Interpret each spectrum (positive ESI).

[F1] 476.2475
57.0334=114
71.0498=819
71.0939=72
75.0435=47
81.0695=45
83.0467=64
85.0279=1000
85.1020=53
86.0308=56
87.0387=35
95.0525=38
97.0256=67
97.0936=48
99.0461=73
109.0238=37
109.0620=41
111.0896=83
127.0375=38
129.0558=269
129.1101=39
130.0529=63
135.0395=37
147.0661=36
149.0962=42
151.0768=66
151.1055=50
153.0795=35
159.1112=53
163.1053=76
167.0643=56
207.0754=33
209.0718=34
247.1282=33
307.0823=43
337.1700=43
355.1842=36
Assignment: Ion formula C22H38NO10+; adduct and structure open. Elutes at 16.6 min.
Peak formulas, by exact mass: 149.0962 C10H13O+; 85.1020 C6H13+; 85.0279 C4H5O2+; 81.0695 C6H9+; 75.0435 C3H7O2+; 71.0498 C4H7O+; 57.0334 C3H5O+

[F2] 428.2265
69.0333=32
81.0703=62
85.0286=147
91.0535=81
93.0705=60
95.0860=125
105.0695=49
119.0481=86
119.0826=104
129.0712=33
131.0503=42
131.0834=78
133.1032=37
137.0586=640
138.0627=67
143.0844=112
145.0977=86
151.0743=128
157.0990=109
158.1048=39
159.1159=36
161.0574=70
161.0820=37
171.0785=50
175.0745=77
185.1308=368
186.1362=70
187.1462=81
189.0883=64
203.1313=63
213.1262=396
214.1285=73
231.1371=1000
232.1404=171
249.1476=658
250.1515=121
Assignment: Likely formula C21H30O8 ([M+NH4]+, ion C21H34NO8+). Elutes at 16.4 min.
Peak formulas, by exact mass: 249.1476 C15H21O3+; 231.1371 C15H19O2+; 213.1262 C15H17O+; 187.1462 C14H19+; 185.1308 C14H17+; 175.0745 C11H11O2+; 171.0785 C12H11O+; 151.0743 C9H11O2+; 143.0844 C11H11+; 137.0586 C8H9O2+; 119.0481 C8H7O+; 105.0695 C8H9+; 95.0860 C7H11+; 93.0705 C7H9+; 91.0535 C7H7+; 85.0286 C4H5O2+; 81.0703 C6H9+

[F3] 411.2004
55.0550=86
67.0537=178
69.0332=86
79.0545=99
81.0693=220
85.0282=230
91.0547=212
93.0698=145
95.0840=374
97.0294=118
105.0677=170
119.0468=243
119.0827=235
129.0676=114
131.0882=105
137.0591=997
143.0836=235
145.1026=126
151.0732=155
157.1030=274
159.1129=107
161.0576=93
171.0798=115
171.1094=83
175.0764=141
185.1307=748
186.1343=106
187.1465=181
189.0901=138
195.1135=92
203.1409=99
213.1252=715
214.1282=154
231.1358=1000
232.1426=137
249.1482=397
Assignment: Likely formula C21H30O8 ([M+H]+, ion C21H31O8+). Likely class: Prenol lipids. Elutes at 16.2 min.
Peak formulas, by exact mass: 249.1482 C15H21O3+; 231.1358 C15H19O2+; 213.1252 C15H17O+; 203.1409 C14H19O+; 189.0901 C12H13O2+; 187.1465 C14H19+; 185.1307 C14H17+; 171.0798 C12H11O+; 143.0836 C11H11+; 137.0591 C8H9O2+; 95.0840 C7H11+; 93.0698 C7H9+; 91.0547 C7H7+; 85.0282 C4H5O2+; 81.0693 C6H9+; 79.0545 C6H7+; 69.0332 C4H5O+; 67.0537 C5H7+; 55.0550 C4H7+

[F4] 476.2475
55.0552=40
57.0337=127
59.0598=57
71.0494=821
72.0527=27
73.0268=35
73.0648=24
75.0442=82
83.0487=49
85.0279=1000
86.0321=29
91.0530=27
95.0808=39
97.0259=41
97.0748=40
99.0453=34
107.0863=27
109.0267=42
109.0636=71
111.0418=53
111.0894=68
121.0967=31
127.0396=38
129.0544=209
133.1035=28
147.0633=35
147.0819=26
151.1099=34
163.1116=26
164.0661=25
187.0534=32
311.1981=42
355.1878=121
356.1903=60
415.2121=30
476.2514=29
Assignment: Likely formula C22H34O10 ([M+NH4]+, ion C22H38NO10+). Elutes at 16.5 min.
Peak formulas, by exact mass: 476.2514 C22H38NO10+ (precursor); 311.1981 C21H27O2+; 129.0544 C6H9O3+; 109.0636 C7H9O+; 109.0267 C6H5O2+; 85.0279 C4H5O2+; 83.0487 C5H7O+; 75.0442 C3H7O2+; 71.0494 C4H7O+; 57.0337 C3H5O+; 55.0552 C4H7+

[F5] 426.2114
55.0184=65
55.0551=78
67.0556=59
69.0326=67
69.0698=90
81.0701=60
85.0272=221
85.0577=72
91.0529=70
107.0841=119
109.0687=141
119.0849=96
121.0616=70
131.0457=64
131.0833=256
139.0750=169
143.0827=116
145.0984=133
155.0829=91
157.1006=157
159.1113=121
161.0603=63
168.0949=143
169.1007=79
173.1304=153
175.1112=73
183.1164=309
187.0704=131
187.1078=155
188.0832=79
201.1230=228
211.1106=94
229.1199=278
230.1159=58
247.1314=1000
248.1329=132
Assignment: Likely formula C21H28O8 ([M+NH4]+, ion C21H32NO8+). Elutes at 16.7 min.
Peak formulas, by exact mass: 247.1314 C15H19O3+; 230.1159 C14H16NO2+; 229.1199 C15H17O2+; 211.1106 C15H15O+; 183.1164 C14H15+; 175.1112 C12H15O+; 173.1304 C13H17+; 169.1007 C13H13+; 157.1006 C12H13+; 139.0750 C8H11O2+; 119.0849 C9H11+; 107.0841 C8H11+; 91.0529 C7H7+; 85.0272 C4H5O2+; 81.0701 C6H9+; 69.0698 C5H9+; 69.0326 C4H5O+; 55.0551 C4H7+; 55.0184 C3H3O+

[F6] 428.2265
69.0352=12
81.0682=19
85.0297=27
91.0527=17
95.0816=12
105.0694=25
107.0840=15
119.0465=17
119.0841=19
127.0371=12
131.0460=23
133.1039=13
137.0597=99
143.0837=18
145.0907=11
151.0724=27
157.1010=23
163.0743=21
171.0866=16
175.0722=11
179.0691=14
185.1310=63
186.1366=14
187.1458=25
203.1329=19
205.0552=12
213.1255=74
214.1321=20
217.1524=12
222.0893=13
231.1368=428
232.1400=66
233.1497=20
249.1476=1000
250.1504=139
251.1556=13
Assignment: Likely formula C21H30O8 ([M+NH4]+, ion C21H34NO8+). Elutes at 16.4 min.
Peak formulas, by exact mass: 249.1476 C15H21O3+; 231.1368 C15H19O2+; 213.1255 C15H17O+; 185.1310 C14H17+; 137.0597 C8H9O2+

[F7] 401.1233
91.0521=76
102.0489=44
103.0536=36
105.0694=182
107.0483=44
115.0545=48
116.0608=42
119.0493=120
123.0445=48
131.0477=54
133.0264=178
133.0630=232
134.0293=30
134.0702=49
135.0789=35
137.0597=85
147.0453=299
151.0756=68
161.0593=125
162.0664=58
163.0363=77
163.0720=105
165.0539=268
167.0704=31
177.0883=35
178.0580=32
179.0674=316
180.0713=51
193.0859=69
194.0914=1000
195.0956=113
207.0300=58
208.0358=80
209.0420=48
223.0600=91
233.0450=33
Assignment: Likely formula C21H20O8 ([M+H]+, ion C21H21O8+). Elutes at 16.5 min.
Peak formulas, by exact mass: 223.0600 C11H11O5+; 209.0420 C10H9O5+; 194.0914 C11H14O3+•; 193.0859 C11H13O3+; 165.0539 C9H9O3+; 161.0593 C10H9O2+; 151.0756 C9H11O2+; 137.0597 C8H9O2+; 133.0630 C9H9O+; 131.0477 C9H7O+; 123.0445 C7H7O2+; 119.0493 C8H7O+; 115.0545 C9H7+; 107.0483 C7H7O+; 105.0694 C8H9+

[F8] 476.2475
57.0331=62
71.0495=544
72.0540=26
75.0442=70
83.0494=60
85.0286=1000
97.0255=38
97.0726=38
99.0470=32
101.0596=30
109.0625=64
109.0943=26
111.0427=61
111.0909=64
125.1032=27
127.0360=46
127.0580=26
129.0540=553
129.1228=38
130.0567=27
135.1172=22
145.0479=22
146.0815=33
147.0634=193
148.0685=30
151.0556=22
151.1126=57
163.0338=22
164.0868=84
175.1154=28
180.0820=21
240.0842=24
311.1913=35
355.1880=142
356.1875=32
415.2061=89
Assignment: Likely formula C22H34O10 ([M+NH4]+, ion C22H38NO10+). Elutes at 16.5 min.
Peak formulas, by exact mass: 147.0634 C6H11O4+; 129.0540 C6H9O3+; 111.0427 C6H7O2+; 85.0286 C4H5O2+; 83.0494 C5H7O+; 75.0442 C3H7O2+; 71.0495 C4H7O+; 57.0331 C3H5O+

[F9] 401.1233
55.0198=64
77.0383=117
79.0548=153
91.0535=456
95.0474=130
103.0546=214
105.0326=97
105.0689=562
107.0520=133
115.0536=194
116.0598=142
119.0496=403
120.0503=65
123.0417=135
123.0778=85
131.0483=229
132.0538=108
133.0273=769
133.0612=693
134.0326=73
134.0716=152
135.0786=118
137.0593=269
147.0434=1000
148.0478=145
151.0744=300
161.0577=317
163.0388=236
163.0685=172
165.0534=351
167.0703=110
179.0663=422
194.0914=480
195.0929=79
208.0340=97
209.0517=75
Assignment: Likely formula C21H20O8 ([M+H]+, ion C21H21O8+). Elutes at 16.5 min.
Peak formulas, by exact mass: 194.0914 C11H14O3+•; 167.0703 C9H11O3+; 165.0534 C9H9O3+; 163.0388 C9H7O3+; 161.0577 C10H9O2+; 151.0744 C9H11O2+; 147.0434 C9H7O2+; 137.0593 C8H9O2+; 135.0786 C9H11O+; 134.0716 C9H10O+•; 133.0273 C8H5O2+; 131.0483 C9H7O+; 119.0496 C8H7O+; 115.0536 C9H7+; 105.0689 C8H9+; 105.0326 C7H5O+; 103.0546 C8H7+; 91.0535 C7H7+; 79.0548 C6H7+; 77.0383 C6H5+

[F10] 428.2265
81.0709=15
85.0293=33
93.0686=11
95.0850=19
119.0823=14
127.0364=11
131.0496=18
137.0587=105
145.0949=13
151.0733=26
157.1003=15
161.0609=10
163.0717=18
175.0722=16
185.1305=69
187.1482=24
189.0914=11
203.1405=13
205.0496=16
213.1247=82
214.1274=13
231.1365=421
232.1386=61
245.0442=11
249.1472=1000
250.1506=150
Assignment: Likely formula C21H30O8 ([M+NH4]+, ion C21H34NO8+). Likely class: Prenol lipids. Elutes at 16.3 min.
Peak formulas, by exact mass: 249.1472 C15H21O3+; 231.1365 C15H19O2+; 213.1247 C15H17O+; 185.1305 C14H17+; 137.0587 C8H9O2+

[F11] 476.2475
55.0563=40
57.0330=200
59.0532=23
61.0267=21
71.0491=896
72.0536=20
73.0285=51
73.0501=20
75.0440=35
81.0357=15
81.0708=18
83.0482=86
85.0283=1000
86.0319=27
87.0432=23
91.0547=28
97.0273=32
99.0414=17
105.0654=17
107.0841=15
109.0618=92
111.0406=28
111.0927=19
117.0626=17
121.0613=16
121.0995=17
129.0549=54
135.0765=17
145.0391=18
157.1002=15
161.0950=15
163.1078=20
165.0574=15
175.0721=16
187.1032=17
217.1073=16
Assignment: Likely formula C22H34O10 ([M+NH4]+, ion C22H38NO10+). Elutes at 16.6 min.
Peak formulas, by exact mass: 129.0549 C6H9O3+; 85.0283 C4H5O2+; 83.0482 C5H7O+; 73.0285 C3H5O2+; 71.0491 C4H7O+; 57.0330 C3H5O+

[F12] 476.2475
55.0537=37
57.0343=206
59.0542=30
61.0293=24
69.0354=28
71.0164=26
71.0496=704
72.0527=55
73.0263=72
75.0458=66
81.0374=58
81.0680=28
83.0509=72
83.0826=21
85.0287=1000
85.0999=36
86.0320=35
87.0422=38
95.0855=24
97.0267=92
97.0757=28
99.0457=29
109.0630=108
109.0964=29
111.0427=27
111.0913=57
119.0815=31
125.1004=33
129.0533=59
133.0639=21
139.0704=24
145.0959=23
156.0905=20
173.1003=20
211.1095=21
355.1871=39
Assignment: Likely formula C22H34O10 ([M+NH4]+, ion C22H38NO10+). Elutes at 16.5 min.
Peak formulas, by exact mass: 129.0533 C6H9O3+; 109.0630 C7H9O+; 97.0267 C5H5O2+; 85.0287 C4H5O2+; 71.0496 C4H7O+; 57.0343 C3H5O+

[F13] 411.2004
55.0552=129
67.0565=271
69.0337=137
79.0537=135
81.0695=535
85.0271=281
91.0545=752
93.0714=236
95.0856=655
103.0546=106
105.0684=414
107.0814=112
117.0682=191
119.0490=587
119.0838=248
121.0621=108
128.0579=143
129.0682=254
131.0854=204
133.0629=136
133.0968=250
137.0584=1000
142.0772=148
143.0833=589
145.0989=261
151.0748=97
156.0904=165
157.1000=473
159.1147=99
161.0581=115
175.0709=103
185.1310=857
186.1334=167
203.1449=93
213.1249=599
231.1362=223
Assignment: Likely formula C21H30O8 ([M+H]+, ion C21H31O8+). Elutes at 16.2 min.
Peak formulas, by exact mass: 231.1362 C15H19O2+; 213.1249 C15H17O+; 185.1310 C14H17+; 161.0581 C10H9O2+; 157.1000 C12H13+; 151.0748 C9H11O2+; 142.0772 C11H10+•; 137.0584 C8H9O2+; 133.0629 C9H9O+; 131.0854 C10H11+; 129.0682 C10H9+; 119.0838 C9H11+; 119.0490 C8H7O+; 117.0682 C9H9+; 105.0684 C8H9+; 103.0546 C8H7+; 95.0856 C7H11+; 91.0545 C7H7+; 85.0271 C4H5O2+; 81.0695 C6H9+; 79.0537 C6H7+; 69.0337 C4H5O+; 55.0552 C4H7+

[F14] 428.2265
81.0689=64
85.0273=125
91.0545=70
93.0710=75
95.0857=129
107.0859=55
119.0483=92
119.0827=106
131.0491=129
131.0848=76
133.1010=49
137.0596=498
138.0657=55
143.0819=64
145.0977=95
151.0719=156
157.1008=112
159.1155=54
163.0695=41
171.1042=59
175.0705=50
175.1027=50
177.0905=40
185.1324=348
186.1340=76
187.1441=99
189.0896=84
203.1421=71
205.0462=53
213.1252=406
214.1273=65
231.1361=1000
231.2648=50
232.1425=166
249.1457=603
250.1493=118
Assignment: Likely formula C21H30O8 ([M+NH4]+, ion C21H34NO8+). Likely class: Prenol lipids. Elutes at 16.4 min.
Peak formulas, by exact mass: 249.1457 C15H21O3+; 231.1361 C15H19O2+; 213.1252 C15H17O+; 203.1421 C14H19O+; 189.0896 C12H13O2+; 185.1324 C14H17+; 159.1155 C12H15+; 157.1008 C12H13+; 137.0596 C8H9O2+; 133.1010 C10H13+; 131.0848 C10H11+; 131.0491 C9H7O+; 119.0483 C8H7O+; 107.0859 C8H11+; 95.0857 C7H11+; 91.0545 C7H7+; 85.0273 C4H5O2+; 81.0689 C6H9+

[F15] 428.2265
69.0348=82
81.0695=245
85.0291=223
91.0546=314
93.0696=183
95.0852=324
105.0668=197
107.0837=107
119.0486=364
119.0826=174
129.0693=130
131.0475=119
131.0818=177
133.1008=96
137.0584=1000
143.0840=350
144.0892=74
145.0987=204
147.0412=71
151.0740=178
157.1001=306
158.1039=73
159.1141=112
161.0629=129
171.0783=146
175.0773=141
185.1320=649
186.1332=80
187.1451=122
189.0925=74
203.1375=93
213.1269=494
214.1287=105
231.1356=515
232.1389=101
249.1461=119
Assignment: Likely formula C21H30O8 ([M+NH4]+, ion C21H34NO8+). Likely class: Prenol lipids. Elutes at 16.4 min.
Peak formulas, by exact mass: 249.1461 C15H21O3+; 231.1356 C15H19O2+; 213.1269 C15H17O+; 185.1320 C14H17+; 171.0783 C12H11O+; 157.1001 C12H13+; 151.0740 C9H11O2+; 143.0840 C11H11+; 137.0584 C8H9O2+; 133.1008 C10H13+; 131.0475 C9H7O+; 129.0693 C10H9+; 119.0486 C8H7O+; 95.0852 C7H11+; 93.0696 C7H9+; 91.0546 C7H7+; 85.0291 C4H5O2+; 81.0695 C6H9+

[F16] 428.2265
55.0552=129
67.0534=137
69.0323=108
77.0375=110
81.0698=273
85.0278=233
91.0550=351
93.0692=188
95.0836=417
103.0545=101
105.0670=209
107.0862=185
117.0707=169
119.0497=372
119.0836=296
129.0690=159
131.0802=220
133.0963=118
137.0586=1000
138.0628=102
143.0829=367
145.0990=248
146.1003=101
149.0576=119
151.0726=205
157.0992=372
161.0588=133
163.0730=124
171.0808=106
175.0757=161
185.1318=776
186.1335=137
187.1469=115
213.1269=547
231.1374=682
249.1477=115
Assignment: Likely formula C21H30O8 ([M+NH4]+, ion C21H34NO8+). Elutes at 16.4 min.
Peak formulas, by exact mass: 249.1477 C15H21O3+; 231.1374 C15H19O2+; 213.1269 C15H17O+; 187.1469 C14H19+; 185.1318 C14H17+; 175.0757 C11H11O2+; 171.0808 C12H11O+; 161.0588 C10H9O2+; 157.0992 C12H13+; 137.0586 C8H9O2+; 129.0690 C10H9+; 119.0497 C8H7O+; 107.0862 C8H11+; 103.0545 C8H7+; 93.0692 C7H9+; 91.0550 C7H7+; 85.0278 C4H5O2+; 81.0698 C6H9+; 77.0375 C6H5+; 69.0323 C4H5O+; 67.0534 C5H7+; 55.0552 C4H7+

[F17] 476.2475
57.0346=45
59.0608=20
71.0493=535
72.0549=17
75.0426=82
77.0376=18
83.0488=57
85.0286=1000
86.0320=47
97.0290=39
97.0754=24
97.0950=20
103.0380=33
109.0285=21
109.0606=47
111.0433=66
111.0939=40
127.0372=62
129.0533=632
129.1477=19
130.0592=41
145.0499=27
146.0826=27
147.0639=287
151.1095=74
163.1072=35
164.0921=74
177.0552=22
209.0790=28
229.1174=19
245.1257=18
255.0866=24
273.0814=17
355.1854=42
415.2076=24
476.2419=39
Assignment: Likely formula C22H34O10 ([M+NH4]+, ion C22H38NO10+). Elutes at 16.5 min.
Peak formulas, by exact mass: 476.2419 C22H38NO10+ (precursor); 164.0921 C6H14NO4+; 147.0639 C6H11O4+; 129.0533 C6H9O3+; 127.0372 C6H7O3+; 111.0433 C6H7O2+; 85.0286 C4H5O2+; 83.0488 C5H7O+; 75.0426 C3H7O2+; 71.0493 C4H7O+

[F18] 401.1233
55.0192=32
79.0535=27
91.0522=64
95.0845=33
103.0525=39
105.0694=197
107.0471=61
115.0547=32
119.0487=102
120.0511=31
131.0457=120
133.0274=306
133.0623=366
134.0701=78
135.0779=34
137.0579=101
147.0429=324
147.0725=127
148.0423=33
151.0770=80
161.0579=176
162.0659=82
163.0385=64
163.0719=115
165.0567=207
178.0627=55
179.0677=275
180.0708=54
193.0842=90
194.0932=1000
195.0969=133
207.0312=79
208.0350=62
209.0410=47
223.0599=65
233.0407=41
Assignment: Likely formula C21H20O8 ([M+H]+, ion C21H21O8+). Elutes at 16.6 min.
Peak formulas, by exact mass: 223.0599 C11H11O5+; 194.0932 C11H14O3+•; 193.0842 C11H13O3+; 163.0385 C9H7O3+; 161.0579 C10H9O2+; 147.0429 C9H7O2+; 137.0579 C8H9O2+; 133.0274 C8H5O2+; 119.0487 C8H7O+; 105.0694 C8H9+

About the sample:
Source: Sarcandra hainanensis
MS platform: 6520B Q-TOF LC/MS
Study design: UPLC-MS/MS profiling of a Sarcandra hainanensis plant extract to discover lindenane sesquiterpenoids. Runs differ only by the precursor m/z range acquired; there is no comparison between experimental groups.
Material: plant extract
Project: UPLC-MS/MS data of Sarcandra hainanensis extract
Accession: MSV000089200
